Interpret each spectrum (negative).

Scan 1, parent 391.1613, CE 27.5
59.014 = 999 "C2H3O2-"
71.014 = 79 "C3H3O2-"
85.030 = 38
89.024 = 85 "C3H5O3-"
101.025 = 50 "C4H5O3-"
113.025 = 32
119.035 = 28
132.022 = 24
134.037 = 25
160.017 = 124
175.040 = 238 "C10H7O3-"
179.056 = 32
191.057 = 57 "C7H11O6-"
193.051 = 58 "C10H9O4-"
347.171 = 45 "C16H27O8-"
355.103 = 117
391.164 = 50 "C17H27O10- (precursor)"
ID: Ion formula C17H27O10-; adduct and structure open. Estimated probability 1.00.

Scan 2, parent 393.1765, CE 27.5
58.006 = 31
59.014 = 877 "C2H3O2-"
71.014 = 591 "C3H3O2-"
72.993 = 32
73.030 = 161 "C3H5O2-"
85.030 = 83 "C4H5O2-"
89.024 = 999 "C3H5O3-"
99.009 = 238 "C4H3O3-"
101.024 = 385 "C4H5O3-"
113.025 = 169 "C5H5O3-"
119.035 = 157 "C4H7O4-"
125.025 = 51 "C6H5O3-"
131.035 = 142 "C5H7O4-"
143.035 = 41 "C6H7O4-"
149.046 = 560 "C5H9O5-"
161.046 = 45 "C6H9O5-"
179.056 = 72 "C6H11O6-"
191.056 = 150 "C7H11O6-"
221.067 = 27
251.077 = 39
261.134 = 28
393.176 = 305 "C17H29O10- (precursor)"
ID: Ion formula C17H29O10-; adduct and structure open. Class: Fatty Acyls. Estimated probability 1.00.

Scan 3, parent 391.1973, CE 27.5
59.014 = 90 "C2H3O2-"
83.050 = 48 "C5H7O-"
163.113 = 38
165.129 = 24
191.056 = 25
209.118 = 999 "C12H17O3-"
210.122 = 67
227.129 = 403 "C12H19O4-"
228.131 = 25
ID: Likely formula C18H32O9 ([M-H]-, ion C18H31O9-). Estimated probability 0.84.

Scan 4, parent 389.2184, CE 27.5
55.019 = 82 "C3H3O-"
57.035 = 53 "C3H5O-"
59.014 = 498 "C2H3O2-"
71.014 = 999 "C3H3O2-"
72.993 = 34
73.030 = 340 "C3H5O2-"
83.014 = 151 "C4H3O2-"
85.030 = 459 "C4H5O2-"
87.009 = 43 "C3H3O3-"
89.024 = 202 "C3H5O3-"
95.014 = 67 "C5H3O2-"
99.009 = 131 "C4H3O3-"
101.024 = 796 "C4H5O3-"
113.025 = 425 "C5H5O3-"
119.035 = 80 "C4H7O4-"
143.035 = 58 "C6H7O4-"
147.118 = 39
159.030 = 104 "C6H7O5-"
161.046 = 575 "C6H9O5-"
179.056 = 26
227.165 = 31
389.218 = 792 "C19H33O8- (precursor)"
ID: Likely formula C19H34O8 ([M-H]-, ion C19H33O8-). Estimated probability 0.98.

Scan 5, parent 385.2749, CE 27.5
57.034 = 6 "C3H5O-"
59.014 = 40 "C2H3O2-"
71.014 = 13 "C3H3O2-"
71.021 = 7
71.024 = 12
75.878 = 7
121.030 = 8 "C7H5O2-"
170.164 = 8
367.265 = 10 "C25H35O2-"
385.275 = 999 "C25H37O3- (precursor)"
ID: Likely formula C25H38O3 ([M-H]-, ion C25H37O3-). Estimated probability 0.74.
Structure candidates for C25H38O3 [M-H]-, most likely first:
6-epi-ophiobolin C, CC(C)=CCCC(C)C1CCC2(C)CC3C(C(=O)CC3(C)O)C(C=O)=CCC12, p=12%
other, p=88%

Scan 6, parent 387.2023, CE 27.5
55.019 = 24 "C3H3O-"
57.035 = 31 "C3H5O-"
58.006 = 21
59.014 = 568 "C2H3O2-"
71.014 = 381 "C3H3O2-"
72.993 = 23 "C2HO3-"
73.030 = 60 "C3H5O2-"
83.014 = 43 "C4H3O2-"
85.030 = 133 "C4H5O2-"
87.009 = 23 "C3H3O3-"
89.024 = 300 "C3H5O3-"
95.014 = 35 "C5H3O2-"
96.960 = 33
99.009 = 22 "C4H3O3-"
101.024 = 304 "C4H5O3-"
113.025 = 153 "C5H5O3-"
119.035 = 131 "C4H7O4-"
161.046 = 47 "C6H9O5-"
179.056 = 21
207.139 = 18 "C13H19O2-"
225.149 = 161 "C13H21O3-"
387.202 = 999 "C19H31O8- (precursor)"
ID: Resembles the [M-H]- spectrum of 2-(6-hydroxy-2,6-dimethylocta-2,7-dienoxy)-6-(hydroxymethyl)oxane-3,4,5-triol (C=CC(C)(O)CCC=C(C)COC1OC(CO)C(O)C(O)C1O, m/z 331.1762); the precursor differs by +C3H4O. (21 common, 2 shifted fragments) Ion C19H31O8-, neutral C19H32O8.

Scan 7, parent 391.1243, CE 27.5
59.014 = 344 "C2H3O2-"
71.014 = 180 "C3H3O2-"
81.035 = 40 "C5H5O-"
83.050 = 60 "C5H7O-"
85.029 = 89 "C4H5O2-"
89.024 = 199 "C3H5O3-"
101.024 = 102 "C4H5O3-"
107.050 = 29 "C7H7O-"
109.030 = 74 "C6H5O2-"
113.024 = 58 "C5H5O3-"
119.035 = 79 "C4H7O4-"
121.066 = 78 "C8H9O-"
123.045 = 59 "C7H7O2-"
127.040 = 65 "C6H7O3-"
149.061 = 122 "C9H9O2-"
167.035 = 29 "C8H7O4-"
167.071 = 151 "C9H11O3-"
185.082 = 118 "C9H13O4-"
193.051 = 31 "C10H9O4-"
211.061 = 42 "C10H11O5-"
229.072 = 123 "C10H13O6-"
391.124 = 999 "C16H23O11- (precursor)"
ID: Likely formula C16H24O11 ([M-H]-, ion C16H23O11-). Estimated probability 0.98.

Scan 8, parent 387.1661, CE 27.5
59.014 = 757 "C2H3O2-"
71.014 = 139 "C3H3O2-"
85.030 = 29
89.024 = 169 "C3H5O3-"
101.024 = 107 "C4H5O3-"
113.025 = 53 "C5H5O3-"
119.035 = 52 "C4H7O4-"
163.113 = 60 "C11H15O-"
207.102 = 130 "C12H15O3-"
387.166 = 999 "C18H27O9- (precursor)"
ID: Likely formula C18H28O9 ([M-H]-, ion C18H27O9-). Class: Fatty Acyls. Estimated probability 0.99.
Structure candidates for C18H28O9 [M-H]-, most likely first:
12:4+3O fatty acyl hexoside, O=C(O)CC1CCC(=O)C1CC=CCCOC1OC(CO)C(O)C(O)C1O, p=30%
CC=CC(CC1C(=O)CCC1CC(=O)O)OC1OC(CO)C(O)C(O)C1O, p=7%
beta-Glucopyranosyl-11-hydroxyjasmonic acid, CC(C=CCC1C(=O)CCC1CC(=O)O)OC1OC(CO)C(O)C(O)C1O, p=5%
O=C(O)CC1CCC(=O)C1CC=CCCOC1C(CO)OC(O)C(O)C1O, p=4%
CCC=CCC1C(=O)CC(OC2OC(CO)C(O)C(O)C2O)C1CC(=O)O, p=4%
other, p=50%

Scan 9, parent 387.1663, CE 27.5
59.014 = 912 "C2H3O2-"
71.014 = 154 "C3H3O2-"
85.029 = 43 "C4H5O2-"
89.024 = 174 "C3H5O3-"
101.025 = 110 "C4H5O3-"
113.025 = 75 "C5H5O3-"
119.035 = 60 "C4H7O4-"
163.113 = 147 "C11H15O-"
387.166 = 999 "C18H27O9- (precursor)"
ID: Likely formula C18H28O9 ([M-H]-, ion C18H27O9-). Estimated probability 0.99.
Structure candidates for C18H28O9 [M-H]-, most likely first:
12:4+3O fatty acyl hexoside, O=C(O)CC1CCC(=O)C1CC=CCCOC1OC(CO)C(O)C(O)C1O, p=30%
CC=CC(CC1C(=O)CCC1CC(=O)O)OC1OC(CO)C(O)C(O)C1O, p=7%
beta-Glucopyranosyl-11-hydroxyjasmonic acid, CC(C=CCC1C(=O)CCC1CC(=O)O)OC1OC(CO)C(O)C(O)C1O, p=5%
O=C(O)CC1CCC(=O)C1CC=CCCOC1C(CO)OC(O)C(O)C1O, p=4%
CCC=CCC1C(=O)CC(OC2OC(CO)C(O)C(O)C2O)C1CC(=O)O, p=4%
other, p=50%

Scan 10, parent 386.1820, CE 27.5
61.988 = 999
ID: Ion formula C18H28NO8-; adduct and structure open. Estimated probability 0.97.

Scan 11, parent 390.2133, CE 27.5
59.014 = 61 "C2H3O2-"
61.988 = 999
ID: Ion formula C18H32NO8-; adduct and structure open. Estimated probability 0.98.

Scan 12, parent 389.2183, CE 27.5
59.014 = 915 "C2H3O2-"
71.014 = 56 "C3H3O2-"
80.965 = 47
85.029 = 45 "C4H5O2-"
97.066 = 41 "C6H9O-"
99.082 = 67 "C6H11O-"
129.092 = 125 "C7H13O2-"
143.108 = 53 "C8H15O2-"
209.119 = 45 "C12H17O3-"
237.185 = 80
257.211 = 68
257.800 = 40
285.206 = 221
303.218 = 999 "C16H31O5-"
304.222 = 108
345.228 = 377 "C18H33O6-"
346.231 = 56
ID: Ion formula C19H33O8-; adduct and structure open. Estimated probability 0.96.

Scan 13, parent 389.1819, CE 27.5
59.014 = 24
71.014 = 41 "C3H3O2-"
81.035 = 20
83.050 = 61 "C5H7O-"
101.024 = 25
163.113 = 50 "C11H15O-"
165.129 = 32
209.118 = 999 "C12H17O3-"
210.122 = 63
227.129 = 322 "C12H19O4-"
228.132 = 22
389.182 = 305 "C18H29O9- (precursor)"
ID: Ion formula C18H29O9-; adduct and structure open. Estimated probability 1.00.

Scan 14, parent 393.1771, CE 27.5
55.019 = 34
57.035 = 29 "C3H5O-"
59.014 = 212 "C2H3O2-"
71.014 = 408 "C3H3O2-"
73.029 = 228 "C3H5O2-"
83.014 = 81 "C4H3O2-"
85.030 = 204 "C4H5O2-"
87.009 = 23 "C3H3O3-"
89.024 = 70 "C3H5O3-"
95.014 = 29 "C5H3O2-"
97.030 = 19 "C5H5O2-"
99.009 = 84 "C4H3O3-"
101.024 = 394 "C4H5O3-"
113.025 = 177 "C5H5O3-"
125.025 = 23 "C6H5O3-"
131.035 = 21 "C5H7O4-"
159.030 = 43 "C6H7O5-"
161.046 = 165 "C6H9O5-"
191.056 = 38 "C7H11O6-"
261.134 = 575 "C12H21O6-"
262.138 = 38
393.177 = 999 "C17H29O10- (precursor)"
ID: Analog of 1-Octen-3-yl primeveroside (C=CC(CCCCC)OC1OC(COC2OCC(O)C(O)C2O)C(O)C(O)C1O); mass difference -28.0313, -C2H4. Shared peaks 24, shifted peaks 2. Formula C17H30O10, [M-H]-.

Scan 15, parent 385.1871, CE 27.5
58.006 = 37
59.014 = 999 "C2H3O2-"
71.014 = 696 "C3H3O2-"
72.993 = 48 "C2HO3-"
73.030 = 44 "C3H5O2-"
83.014 = 35
85.030 = 155 "C4H5O2-"
89.024 = 877 "C3H5O3-"
95.014 = 42 "C5H3O2-"
96.960 = 177
101.024 = 387 "C4H5O3-"
113.025 = 300 "C5H5O3-"
119.035 = 385 "C4H7O4-"
131.035 = 41 "C5H7O4-"
143.035 = 61 "C6H7O4-"
149.046 = 30
153.092 = 132 "C9H13O2-"
161.046 = 86 "C6H9O5-"
179.056 = 172 "C6H11O6-"
185.039 = 84
205.124 = 158 "C13H17O2-"
385.185 = 54 "C19H29O8- (precursor)"
ID: Likely formula C19H30O8 ([M-H]-, ion C19H29O8-). Estimated probability 0.99.

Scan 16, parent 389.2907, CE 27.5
59.014 = 999 "C2H3O2-"
80.965 = 65
197.119 = 23
225.008 = 23
255.233 = 34
299.045 = 21
ID: Ion formula C21H41O6-; adduct and structure open. Estimated probability 1.00.

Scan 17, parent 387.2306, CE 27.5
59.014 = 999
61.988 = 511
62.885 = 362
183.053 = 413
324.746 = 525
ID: Unknown.

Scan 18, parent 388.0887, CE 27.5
59.014 = 54 "C2H3O2-"
61.988 = 999
ID: Tentative composition C15H18NO11-. Estimated probability 0.59.

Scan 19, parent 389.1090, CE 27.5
59.014 = 335 "C2H3O2-"
65.040 = 682 "C5H5-"
69.035 = 183 "C4H5O-"
71.014 = 285 "C3H3O2-"
73.030 = 66 "C3H5O2-"
85.029 = 118 "C4H5O2-"
89.025 = 192 "C3H5O3-"
93.035 = 129 "C6H5O-"
95.050 = 100 "C6H7O-"
101.024 = 242 "C4H5O3-"
113.024 = 146 "C5H5O3-"
119.035 = 64 "C4H7O4-"
119.050 = 77 "C8H7O-"
121.066 = 361 "C8H9O-"
139.040 = 999 "C7H7O3-"
165.056 = 608 "C9H9O3-"
183.066 = 758 "C9H11O4-"
209.045 = 232 "C10H9O5-"
227.056 = 75
345.119 = 791 "C15H21O9-"
346.122 = 77
389.109 = 783 "C16H21O11- (precursor)"
ID: Likely formula C16H22O11 ([M-H]-, ion C16H21O11-). Estimated probability 1.00.
Structure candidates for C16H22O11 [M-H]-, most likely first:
Oleoside, CC=C1C(OC2OC(CO)C(O)C(O)C2O)OC=C(C(=O)O)C1CC(=O)O, p=10%
Forsythide, O=C(O)C1=COC(OC2OC(CO)C(O)C(O)C2O)C2C(C(=O)O)CCC12, p=4%
other, p=86%

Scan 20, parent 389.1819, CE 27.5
59.014 = 548 "C2H3O2-"
71.014 = 80 "C3H3O2-"
73.029 = 29 "C3H5O2-"
83.014 = 18
85.030 = 56 "C4H5O2-"
87.009 = 13
89.024 = 36 "C3H5O3-"
93.035 = 33 "C6H5O-"
101.024 = 88 "C4H5O3-"
113.025 = 35 "C5H5O3-"
119.035 = 15
135.046 = 30 "C8H7O2-"
173.045 = 50 "C7H9O5-"
191.056 = 173 "C7H11O6-"
353.089 = 59
389.182 = 999 "C18H29O9- (precursor)"
ID: Likely formula C18H30O9 ([M-H]-, ion C18H29O9-). Estimated probability 0.98.

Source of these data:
Species named by the depositors: Gardenia jasminoides
Acquired on: Q Exactive
Study: Reference metabolome of Gardenia jasminoides, several tissues, redundant spectra removed
